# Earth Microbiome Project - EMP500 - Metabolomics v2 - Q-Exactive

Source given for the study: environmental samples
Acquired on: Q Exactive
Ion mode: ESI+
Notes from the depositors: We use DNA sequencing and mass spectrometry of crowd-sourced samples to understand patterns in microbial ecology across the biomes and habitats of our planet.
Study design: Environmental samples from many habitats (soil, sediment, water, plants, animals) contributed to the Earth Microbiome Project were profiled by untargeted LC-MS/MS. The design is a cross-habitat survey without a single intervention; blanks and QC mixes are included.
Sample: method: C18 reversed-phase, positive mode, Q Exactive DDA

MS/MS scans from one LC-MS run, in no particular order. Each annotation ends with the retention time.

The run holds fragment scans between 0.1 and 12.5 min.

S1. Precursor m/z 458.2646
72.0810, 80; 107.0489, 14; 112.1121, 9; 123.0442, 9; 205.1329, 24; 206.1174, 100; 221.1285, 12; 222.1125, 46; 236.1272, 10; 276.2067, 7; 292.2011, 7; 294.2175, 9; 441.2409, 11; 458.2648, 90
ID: Likely formula C25H35N3O5 ([M+H]+, ion C25H36N3O5+). Confidence 0.99. Elutes at 2.6 min.
Peak formulas, by exact mass: 458.2648: C25H36N3O5+ precursor; 294.2175: C16H28N3O2+; 292.2011: C16H26N3O2+; 276.2067: C16H26N3O+; 236.1272: C13H18NO3+; 222.1125: C12H16NO3+; 221.1285: C12H17N2O2+; 206.1174: C12H16NO2+; 205.1329: C12H17N2O+; 123.0442: C7H7O2+; 112.1121: C7H14N+; 107.0489: C7H7O+; 72.0810: C4H10N+
Candidates for C25H35N3O5 [M+H]+, with the chance of each: NCCCCN(CCCNC(=O)CCc1ccc(O)cc1)C(=O)CCc1ccc(O)c(O)c1 (in silico) 0.10; NCCCCN(CCCNC(=O)CCc1ccc(O)c(O)c1)C(=O)CCc1ccc(O)cc1 (in silico) 0.06; none of these 0.84

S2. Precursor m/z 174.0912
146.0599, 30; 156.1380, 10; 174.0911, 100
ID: Likely formula C11H11NO ([M+H]+, ion C11H12NO+). Confidence 0.91. Elutes at 1.4 min.
Peak formulas, by exact mass: 174.0911: C11H12NO+ precursor; 146.0599: C9H8NO+ (loss of C2H4)

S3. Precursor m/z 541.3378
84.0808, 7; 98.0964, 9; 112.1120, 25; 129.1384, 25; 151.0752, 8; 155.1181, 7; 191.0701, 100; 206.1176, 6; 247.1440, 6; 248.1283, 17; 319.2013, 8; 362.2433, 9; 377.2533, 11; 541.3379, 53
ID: Likely formula C30H44N4O5 ([M+H]+, ion C30H45N4O5+). Confidence 0.90. Elutes at 2.6 min.
Peak formulas, by exact mass: 541.3379: C30H45N4O5+ precursor; 377.2533: C20H33N4O3+; 362.2433: C20H32N3O3+; 319.2013: C18H27N2O3+; 248.1283: C14H18NO3+; 247.1440: C14H19N2O2+; 206.1176: C12H16NO2+; 191.0701: C11H11O3+; 155.1181: C8H15N2O+; 151.0752: C9H11O2+; 129.1384: C7H17N2+; 112.1120: C7H14N+; 98.0964: C6H12N+; 84.0808: C5H10N+

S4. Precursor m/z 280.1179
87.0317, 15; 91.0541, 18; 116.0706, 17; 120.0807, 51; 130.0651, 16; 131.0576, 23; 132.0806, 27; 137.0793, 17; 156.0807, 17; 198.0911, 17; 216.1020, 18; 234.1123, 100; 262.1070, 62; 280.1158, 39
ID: Composition C14H18NO5+; not identified further. Confidence 0.99. Elutes at 0.5 min.
Peak formulas, by exact mass: 280.1158: C14H18NO5+ precursor; 262.1070: C14H16NO4+ (loss of H2O); 234.1123: C13H16NO3+ (loss of CH2O2); 216.1020: C13H14NO2+ (loss of CH2O2 + H2O); 198.0911: C13H12NO+ (loss of CH6O4); 156.0807: C11H10N+; 132.0806: C9H10N+; 130.0651: C9H8N+; 120.0807: C8H10N+; 116.0706: C5H10NO2+; 91.0541: C7H7+
Candidates for C14H19NO6 [M+H-H2O]+, with the chance of each: O=C(O)C(Cc1ccccc1)NCC(=O)C(O)C(O)CO 0.27; O=C(O)C(Cc1ccccc1)NCC1(O)OCC(O)C1O 0.11; none of these 0.62

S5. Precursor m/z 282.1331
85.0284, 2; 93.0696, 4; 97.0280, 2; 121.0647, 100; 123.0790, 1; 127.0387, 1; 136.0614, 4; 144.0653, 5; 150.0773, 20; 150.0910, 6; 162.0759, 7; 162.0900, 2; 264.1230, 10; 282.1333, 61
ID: Composition C14H20NO5+; not identified further. Confidence 1.00. Elutes at 0.4 min.
Peak formulas, by exact mass: 282.1333: C14H20NO5+ precursor; 264.1230: C14H18NO4+ (loss of H2O); 162.0759: C6H12NO4+; 150.0910: C9H12NO+; 144.0653: C6H10NO3+; 121.0647: C8H9O+

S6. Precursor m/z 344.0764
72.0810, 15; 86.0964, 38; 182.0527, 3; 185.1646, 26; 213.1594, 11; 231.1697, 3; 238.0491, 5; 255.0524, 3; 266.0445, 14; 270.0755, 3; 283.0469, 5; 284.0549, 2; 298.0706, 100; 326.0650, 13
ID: Likely formula C17H13NO7 ([M+H]+, ion C17H14NO7+). Confidence 0.97. Elutes at 2.9 min.
Peak formulas, by exact mass: 326.0650: C17H12NO6+ (loss of H2O); 298.0706: C16H12NO5+ (loss of CH2O2); 266.0445: C15H8NO4+ (loss of C2H6O3); 238.0491: C14H8NO3+

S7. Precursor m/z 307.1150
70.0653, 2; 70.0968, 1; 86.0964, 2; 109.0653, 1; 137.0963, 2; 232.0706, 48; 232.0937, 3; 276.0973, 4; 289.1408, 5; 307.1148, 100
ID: Likely formula C14H20O6 ([M+Na]+, ion C14H20NaO6+). Likely class: Cinnamyl alcohols. Confidence 0.97. Elutes at 2.7 min.
Peak formulas, by exact mass: 307.1148: C14H20NaO6+ precursor; 232.0706: C11H13NaO4+•; 137.0963: C9H13O+
Candidates for C14H20O6 [M+Na]+, with the chance of each: COc1cc(C=CCO)cc(OC)c1OC(CO)CO 0.48; none of these 0.52

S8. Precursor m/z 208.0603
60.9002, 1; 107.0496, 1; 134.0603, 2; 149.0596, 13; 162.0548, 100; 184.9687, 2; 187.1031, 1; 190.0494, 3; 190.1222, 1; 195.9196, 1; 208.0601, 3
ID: Likely formula C10H9NO4 ([M+H]+, ion C10H10NO4+). Confidence 0.89. Elutes at 1.5 min.
Peak formulas, by exact mass: 208.0601: C10H10NO4+ precursor; 162.0548: C9H8NO2+ (loss of CH2O2); 149.0596: C9H9O2+ (loss of CHNO2)

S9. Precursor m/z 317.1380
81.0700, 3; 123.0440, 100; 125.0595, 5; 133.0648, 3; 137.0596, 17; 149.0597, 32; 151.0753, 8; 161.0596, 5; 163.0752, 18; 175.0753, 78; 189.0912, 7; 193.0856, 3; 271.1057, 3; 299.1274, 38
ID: Composition C18H21O5+; not identified further. Confidence 1.00. Elutes at 2.5 min.
Peak formulas, by exact mass: 299.1274: C18H19O4+ (loss of H2O); 189.0912: C12H13O2+; 175.0753: C11H11O2+; 163.0752: C10H11O2+; 161.0596: C10H9O2+; 151.0753: C9H11O2+; 149.0597: C9H9O2+; 137.0596: C8H9O2+; 125.0595: C7H9O2+; 123.0440: C7H7O2+

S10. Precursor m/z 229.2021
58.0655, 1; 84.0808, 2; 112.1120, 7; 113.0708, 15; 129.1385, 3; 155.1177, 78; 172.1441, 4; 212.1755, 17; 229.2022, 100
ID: Likely formula C11H24N4O ([M+H]+, ion C11H25N4O+). Confidence 0.92. Elutes at 2.5 min.
Peak formulas, by exact mass: 229.2022: C11H25N4O+ precursor; 212.1755: C11H22N3O+ (loss of NH3); 172.1441: C8H18N3O+ (loss of C3H7N); 155.1177: C8H15N2O+ (loss of C3H10N2); 113.0708: C5H9N2O+; 112.1120: C7H14N+
Candidates for C11H24N4O [M+H]+, with the chance of each: NCCCNCCCCN1CCCNC1=O (in silico) 0.15; N-(3-aminopropyl)-N'-(3-isocyanatopropyl)butane-1,4-diamine, NCCCNCCCCNCCCN=C=O 0.03; none of these 0.82

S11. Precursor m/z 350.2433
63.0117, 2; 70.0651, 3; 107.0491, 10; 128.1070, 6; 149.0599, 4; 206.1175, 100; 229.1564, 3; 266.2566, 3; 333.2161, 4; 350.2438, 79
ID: Likely formula C19H31N3O3 ([M+H]+, ion C19H32N3O3+). Confidence 0.75. Elutes at 2.1 min.
Peak formulas, by exact mass: 350.2438: C19H32N3O3+ precursor; 206.1175: C12H16NO2+; 149.0599: C9H9O2+; 128.1070: C7H14NO+; 107.0491: C7H7O+
Candidates for C19H31N3O3 [M+H]+, with the chance of each: CCC(=O)NCCCCNCCCNC(=O)CCc1ccc(O)cc1 (in silico) 0.17; none of these 0.83

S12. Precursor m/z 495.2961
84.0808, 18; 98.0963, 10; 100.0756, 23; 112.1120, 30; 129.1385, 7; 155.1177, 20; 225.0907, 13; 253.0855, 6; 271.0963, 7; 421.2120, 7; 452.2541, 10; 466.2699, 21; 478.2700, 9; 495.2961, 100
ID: Likely formula C28H38N4O4 ([M+H]+, ion C28H39N4O4+). Likely class: Macrolactams. Confidence 0.99. Elutes at 2.5 min.
Peak formulas, by exact mass: 495.2961: C28H39N4O4+ precursor; 478.2700: C28H36N3O4+ (loss of NH3); 466.2699: C27H36N3O4+ (loss of CH3N); 452.2541: C26H34N3O4+ (loss of C2H5N); 421.2120: C25H29N2O4+ (loss of C3H10N2); 271.0963: C16H15O4+; 253.0855: C16H13O3+; 225.0907: C15H13O2+; 155.1177: C8H15N2O+; 129.1385: C7H17N2+; 112.1120: C7H14N+; 100.0756: C5H10NO+; 98.0963: C6H12N+; 84.0808: C5H10N+
Candidates for C28H38N4O4 [M+H]+, with the chance of each: O=C1CC2NCCCNCCCCN(CCCN1)C(=O)CCc1ccc(O)c(c1)Oc1ccc2cc1 (in silico) 0.18; none of these 0.82

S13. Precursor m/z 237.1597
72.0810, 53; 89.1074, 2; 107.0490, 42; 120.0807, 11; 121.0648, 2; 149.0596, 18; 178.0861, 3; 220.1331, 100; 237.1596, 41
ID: Likely formula C13H20N2O2 ([M+H]+, ion C13H21N2O2+). Confidence 0.97. Elutes at 0.6 min.
Peak formulas, by exact mass: 237.1596: C13H21N2O2+ precursor; 220.1331: C13H18NO2+ (loss of NH3); 149.0596: C9H9O2+ (loss of C4H12N2); 120.0807: C8H10N+; 107.0490: C7H7O+; 72.0810: C4H10N+
Candidates for C13H20N2O2 [M+H]+, with the chance of each: N-(4-aminobutyl)-3-(2-hydroxyphenyl)propanamide, NCCCCNC(=O)CCc1ccccc1O 0.10; N-(4-aminobutyl)-3-(4-hydroxyphenyl)propanimidic acid, NCCCCNC(=O)CCc1ccc(O)cc1 0.08; NCCCCNC(=O)CCc1cccc(O)c1 (in silico) 0.03; none of these 0.79

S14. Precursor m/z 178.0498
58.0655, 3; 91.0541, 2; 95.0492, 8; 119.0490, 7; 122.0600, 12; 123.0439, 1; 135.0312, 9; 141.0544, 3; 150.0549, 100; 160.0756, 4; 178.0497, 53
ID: Composition C9H8NO3+; not identified further. Confidence 1.00. Elutes at 2.4 min.
Peak formulas, by exact mass: 178.0497: C9H8NO3+ precursor; 150.0549: C8H8NO2+ (loss of CO); 122.0600: C7H8NO+ (loss of C2O2); 119.0490: C8H7O+ (loss of CHNO2); 95.0492: C6H7O+ (loss of C3HNO2)

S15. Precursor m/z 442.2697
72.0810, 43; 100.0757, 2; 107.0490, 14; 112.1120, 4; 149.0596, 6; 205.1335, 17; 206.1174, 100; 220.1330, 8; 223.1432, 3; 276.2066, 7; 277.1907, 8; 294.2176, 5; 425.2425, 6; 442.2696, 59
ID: Likely formula C25H35N3O4 ([M+H]+, ion C25H36N3O4+). Likely class: Phenols. Confidence 0.97. Elutes at 2.8 min.
Peak formulas, by exact mass: 442.2696: C25H36N3O4+ precursor; 425.2425: C25H33N2O4+ (loss of NH3); 294.2176: C16H28N3O2+; 277.1907: C16H25N2O2+; 276.2066: C16H26N3O+; 220.1330: C13H18NO2+; 206.1174: C12H16NO2+; 205.1335: C12H17N2O+; 149.0596: C9H9O2+; 107.0490: C7H7O+; 72.0810: C4H10N+
Candidates for C25H35N3O4 [M+H]+, with the chance of each: NCCCCN(CCCNC(=O)CCc1ccc(O)cc1)C(=O)CCc1ccc(O)cc1 (in silico) 0.17; O=C(CCc1ccc(O)cc1)NCCCCNCCCNC(=O)CCc1ccc(O)cc1 (in silico) 0.03; none of these 0.80

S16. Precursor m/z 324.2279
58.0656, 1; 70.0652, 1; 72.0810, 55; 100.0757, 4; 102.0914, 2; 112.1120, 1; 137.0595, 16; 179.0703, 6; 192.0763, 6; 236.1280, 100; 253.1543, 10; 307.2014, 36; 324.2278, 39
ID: Likely formula C17H29N3O3 ([M+H]+, ion C17H30N3O3+). Confidence 0.99. Elutes at 0.5 min.
Peak formulas, by exact mass: 324.2278: C17H30N3O3+ precursor; 307.2014: C17H27N2O3+ (loss of NH3); 253.1543: C13H21N2O3+ (loss of C4H9N); 236.1280: C13H18NO3+ (loss of C4H12N2); 179.0703: C10H11O3+; 137.0595: C8H9O2+; 100.0757: C5H10NO+; 72.0810: C4H10N+
Candidates for C17H29N3O3 [M+H]+, with the chance of each: COc1cc(CCC(=O)NCCCNCCCCN)ccc1O (in silico) 0.19; COc1cc(CCC(=O)NCCCCNCCCN)ccc1O (in silico) 0.03; none of these 0.78

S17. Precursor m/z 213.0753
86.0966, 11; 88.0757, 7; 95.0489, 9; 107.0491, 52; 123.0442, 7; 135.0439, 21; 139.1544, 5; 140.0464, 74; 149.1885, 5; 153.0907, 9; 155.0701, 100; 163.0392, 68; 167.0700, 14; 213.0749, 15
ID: Level 4: C10H12O5 | [M+H]+. Elutes at 1.8 min.
Peak formulas, by exact mass: 213.0749: C10H13O5+ precursor; 167.0700: C9H11O3+ (loss of CH2O2); 163.0392: C9H7O3+ (loss of CH6O2); 155.0701: C8H11O3+ (loss of C2H2O2); 140.0464: C7H8O3+•; 135.0439: C8H7O2+ (loss of C2H6O3); 123.0442: C7H7O2+ (loss of C3H6O3); 107.0491: C7H7O+; 95.0489: C6H7O+

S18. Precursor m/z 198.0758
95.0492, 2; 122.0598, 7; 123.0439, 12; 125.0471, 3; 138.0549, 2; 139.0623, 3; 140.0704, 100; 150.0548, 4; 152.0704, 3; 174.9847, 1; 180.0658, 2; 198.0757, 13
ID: Likely formula C9H11NO4 ([M+H]+, ion C9H12NO4+). Confidence 1.00. Elutes at 1.7 min.
Peak formulas, by exact mass: 198.0757: C9H12NO4+ precursor; 140.0704: C7H10NO2+ (loss of C2H2O2); 123.0439: C7H7O2+ (loss of C2H5NO2); 122.0598: C7H8NO+ (loss of C2H4O3)
Candidates for C9H11NO4 [M+H]+, with the chance of each: 2-hydroxy-N-(2-hydroxy-4-methoxyphenyl)acetamide, COc1ccc(NC(=O)CO)c(O)c1 0.17; COc1ccc(O)c(NC(=O)CO)c1 (in silico) 0.03; none of these 0.80

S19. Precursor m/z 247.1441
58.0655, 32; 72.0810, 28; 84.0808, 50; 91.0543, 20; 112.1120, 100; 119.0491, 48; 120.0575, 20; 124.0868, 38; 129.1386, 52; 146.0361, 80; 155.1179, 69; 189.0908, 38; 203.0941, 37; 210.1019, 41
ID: Composition C14H19N2O2+; not identified further. This ion alone may not settle the call. Confidence 0.93. Elutes at 2.6 min.
Peak formulas, by exact mass: 203.0941: C12H13NO2+•; 189.0908: C12H13O2+ (loss of C2H6N2); 155.1179: C8H15N2O+ (loss of C6H4O); 146.0361: C9H6O2+•; 120.0575: C8H8O+•; 119.0491: C8H7O+; 112.1120: C7H14N+; 91.0543: C7H7+; 84.0808: C5H10N+; 72.0810: C4H10N+; 58.0655: C3H8N+

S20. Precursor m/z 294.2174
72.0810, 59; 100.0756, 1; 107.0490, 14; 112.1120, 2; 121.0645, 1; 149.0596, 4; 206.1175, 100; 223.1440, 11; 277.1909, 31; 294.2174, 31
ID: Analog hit: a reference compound | NCCCCNCCCNC(=O)C=Cc1ccccc1 | [M+H]+ | delta +18.0106 | +H2O. That gives C16H28N3O2+. Most simply water added: a hydrated form, or a less dehydrated ion of the same compound, position undetermined. The formula is firmer than the structure. Elutes at 2.8 min.
Peak formulas, by exact mass: 294.2174: C16H28N3O2+ precursor; 277.1909: C16H25N2O2+ (loss of NH3); 223.1440: C12H19N2O2+ (loss of C4H9N); 206.1175: C12H16NO2+ (loss of C4H12N2); 149.0596: C9H9O2+; 121.0645: C8H9O+; 112.1120: C7H14N+; 72.0810: C4H10N+

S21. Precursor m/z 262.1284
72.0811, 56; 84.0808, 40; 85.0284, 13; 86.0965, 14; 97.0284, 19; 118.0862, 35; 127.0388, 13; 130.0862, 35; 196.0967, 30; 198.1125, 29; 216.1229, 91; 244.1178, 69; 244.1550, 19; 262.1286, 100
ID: Composition C11H20NO6+; not identified further. Likely class: Carboxylic acids and derivatives. Confidence 1.00. Elutes at 0.4 min.
Peak formulas, by exact mass: 262.1286: C11H20NO6+ precursor; 244.1178: C11H18NO5+ (loss of H2O); 216.1229: C10H18NO4+ (loss of CH2O2); 198.1125: C10H16NO3+ (loss of CH2O2 + H2O); 196.0967: C10H14NO3+ (loss of CH6O3); 130.0862: C6H12NO2+; 127.0388: C6H7O3+; 118.0862: C5H12NO2+; 97.0284: C5H5O2+; 86.0965: C5H12N+; 85.0284: C4H5O2+; 84.0808: C5H10N+; 72.0811: C4H10N+
Candidates for C11H21NO7 [M+H-H2O]+, with the chance of each: N-(1-Deoxy-1-fructosyl)valine, CC(C)C(NCC1(O)OC(CO)C(O)C1O)C(=O)O 0.15; CC(C)C(NCC(=O)C(O)C(O)C(O)CO)C(=O)O 0.10; N-(1-deoxy-fructopyranos-1-yl)-valine betaine, CC(C)C(NCC1(O)OCC(O)C(O)C1O)C(=O)O 0.04; none of these 0.71

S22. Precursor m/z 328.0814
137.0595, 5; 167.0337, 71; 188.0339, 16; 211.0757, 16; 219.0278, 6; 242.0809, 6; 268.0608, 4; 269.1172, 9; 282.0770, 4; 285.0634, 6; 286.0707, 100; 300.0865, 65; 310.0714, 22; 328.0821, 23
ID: Composition C17H14NO6+; not identified further. Confidence 1.00. Elutes at 2.7 min.
Peak formulas, by exact mass: 328.0821: C17H14NO6+ precursor; 310.0714: C17H12NO5+ (loss of H2O); 300.0865: C16H14NO5+ (loss of CO); 286.0707: C15H12NO5+ (loss of C2H2O); 242.0809: C14H12NO3+ (loss of C3H2O3); 219.0278: C11H7O5+; 211.0757: C14H11O2+; 188.0339: C10H6NO3+; 167.0337: C8H7O4+; 137.0595: C8H9O2+

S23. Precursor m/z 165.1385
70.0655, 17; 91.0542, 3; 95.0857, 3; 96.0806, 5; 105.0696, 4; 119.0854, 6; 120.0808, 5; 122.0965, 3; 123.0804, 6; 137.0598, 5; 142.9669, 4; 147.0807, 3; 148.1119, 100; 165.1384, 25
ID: Likely formula C10H16N2 ([M+H]+, ion C10H17N2+). Confidence 0.73. Elutes at 1.0 min.
Peak formulas, by exact mass: 165.1384: C10H17N2+ precursor; 148.1119: C10H14N+ (loss of NH3); 120.0808: C8H10N+ (loss of C2H7N); 119.0854: C9H11+ (loss of CH6N2); 96.0806: C6H10N+ (loss of C4H7N); 70.0655: C4H8N+ (loss of C6H9N)

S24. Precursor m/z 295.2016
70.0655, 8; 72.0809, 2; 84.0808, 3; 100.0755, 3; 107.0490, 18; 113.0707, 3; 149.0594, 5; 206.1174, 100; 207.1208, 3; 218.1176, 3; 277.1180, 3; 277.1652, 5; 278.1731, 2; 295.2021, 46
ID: Tentative composition C16H27N2O3+. Confidence 0.59. Elutes at 0.8 min.
Peak formulas, by exact mass: 295.2021: C16H27N2O3+ precursor; 206.1174: C12H16NO2+ (loss of C4H11NO); 149.0594: C9H9O2+; 107.0490: C7H7O+; 70.0655: C4H8N+
Candidates for C16H26N2O3 [M+H]+, with the chance of each: O=C(CCc1ccc(O)cc1)NCCCNCCCCO (in silico) 0.18; none of these 0.82

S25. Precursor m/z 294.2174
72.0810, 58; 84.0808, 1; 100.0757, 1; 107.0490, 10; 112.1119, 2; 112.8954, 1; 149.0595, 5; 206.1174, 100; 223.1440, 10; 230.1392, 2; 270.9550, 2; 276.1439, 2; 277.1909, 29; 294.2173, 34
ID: Likely formula C16H27N3O2 ([M+H]+, ion C16H28N3O2+). Likely class: Phenols. Confidence 0.99. Elutes at 0.3 min.
Peak formulas, by exact mass: 294.2173: C16H28N3O2+ precursor; 277.1909: C16H25N2O2+ (loss of NH3); 223.1440: C12H19N2O2+ (loss of C4H9N); 206.1174: C12H16NO2+ (loss of C4H12N2); 149.0595: C9H9O2+; 107.0490: C7H7O+; 72.0810: C4H10N+
Candidates for C16H27N3O2 [M+H]+, with the chance of each: NCCCCNCCCNC(=O)CCc1ccc(O)cc1 (in silico) 0.19; NCCCNCCCCNC(=O)CCc1ccc(O)cc1 (in silico) 0.05; none of these 0.76

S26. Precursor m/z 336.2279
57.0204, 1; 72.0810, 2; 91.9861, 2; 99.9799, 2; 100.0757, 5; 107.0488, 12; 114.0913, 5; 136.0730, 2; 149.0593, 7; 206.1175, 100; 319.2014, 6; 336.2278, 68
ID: Likely formula C18H29N3O3 ([M+H]+, ion C18H30N3O3+). Confidence 0.97. Elutes at 1.2 min.
Peak formulas, by exact mass: 336.2278: C18H30N3O3+ precursor; 319.2014: C18H27N2O3+ (loss of NH3); 206.1175: C12H16NO2+; 149.0593: C9H9O2+; 114.0913: C6H12NO+; 107.0488: C7H7O+; 100.0757: C5H10NO+
Candidates for C18H29N3O3 [M+H]+, with the chance of each: CC(=O)NCCCCNCCCNC(=O)CCc1ccc(O)cc1 (in silico) 0.22; none of these 0.78

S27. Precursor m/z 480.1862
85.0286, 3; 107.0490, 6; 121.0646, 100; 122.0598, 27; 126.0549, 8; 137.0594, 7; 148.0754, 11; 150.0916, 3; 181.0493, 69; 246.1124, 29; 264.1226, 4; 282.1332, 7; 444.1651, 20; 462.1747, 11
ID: Composition C23H30NO10+; not identified further. Confidence 0.98. Elutes at 2.7 min.
Peak formulas, by exact mass: 462.1747: C23H28NO9+ (loss of H2O); 444.1651: C23H26NO8+ (loss of 2 H2O); 282.1332: C14H20NO5+; 264.1226: C14H18NO4+; 246.1124: C14H16NO3+; 181.0493: C9H9O4+; 148.0754: C9H10NO+; 137.0594: C8H9O2+; 126.0549: C6H8NO2+; 122.0598: C7H8NO+; 121.0646: C8H9O+; 107.0490: C7H7O+

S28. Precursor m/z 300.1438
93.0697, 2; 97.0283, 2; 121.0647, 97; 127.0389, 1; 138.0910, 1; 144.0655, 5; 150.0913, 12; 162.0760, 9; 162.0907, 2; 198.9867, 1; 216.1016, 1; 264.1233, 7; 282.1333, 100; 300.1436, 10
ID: Likely formula C14H21NO6 ([M+H]+, ion C14H22NO6+). Confidence 0.99. Elutes at 0.4 min.
Peak formulas, by exact mass: 300.1436: C14H22NO6+ precursor; 282.1333: C14H20NO5+ (loss of H2O); 264.1233: C14H18NO4+ (loss of 2 H2O); 162.0760: C6H12NO4+; 150.0913: C9H12NO+; 144.0655: C6H10NO3+; 121.0647: C8H9O+
Candidates for C14H21NO6 [M+H]+, with the chance of each: Oc1ccc(CCNCC2(O)OCC(O)C(O)C2O)cc1 (in silico) 0.06; OCC1OC(O)(CNCCc2ccc(O)cc2)C(O)C1O (in silico) 0.05; none of these 0.89

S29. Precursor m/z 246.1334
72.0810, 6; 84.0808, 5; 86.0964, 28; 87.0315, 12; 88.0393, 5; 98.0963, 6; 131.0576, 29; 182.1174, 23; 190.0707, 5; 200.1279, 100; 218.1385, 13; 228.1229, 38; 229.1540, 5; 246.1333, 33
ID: Composition C11H20NO5+; not identified further. Confidence 1.00. Elutes at 0.4 min.
Peak formulas, by exact mass: 246.1333: C11H20NO5+ precursor; 228.1229: C11H18NO4+ (loss of H2O); 218.1385: C10H20NO4+ (loss of CO); 200.1279: C10H18NO3+ (loss of CH2O2); 190.0707: C7H12NO5+ (loss of C4H8); 182.1174: C10H16NO2+ (loss of CH2O2 + H2O); 98.0963: C6H12N+; 88.0393: C3H6NO2+; 86.0964: C5H12N+; 84.0808: C5H10N+; 72.0810: C4H10N+
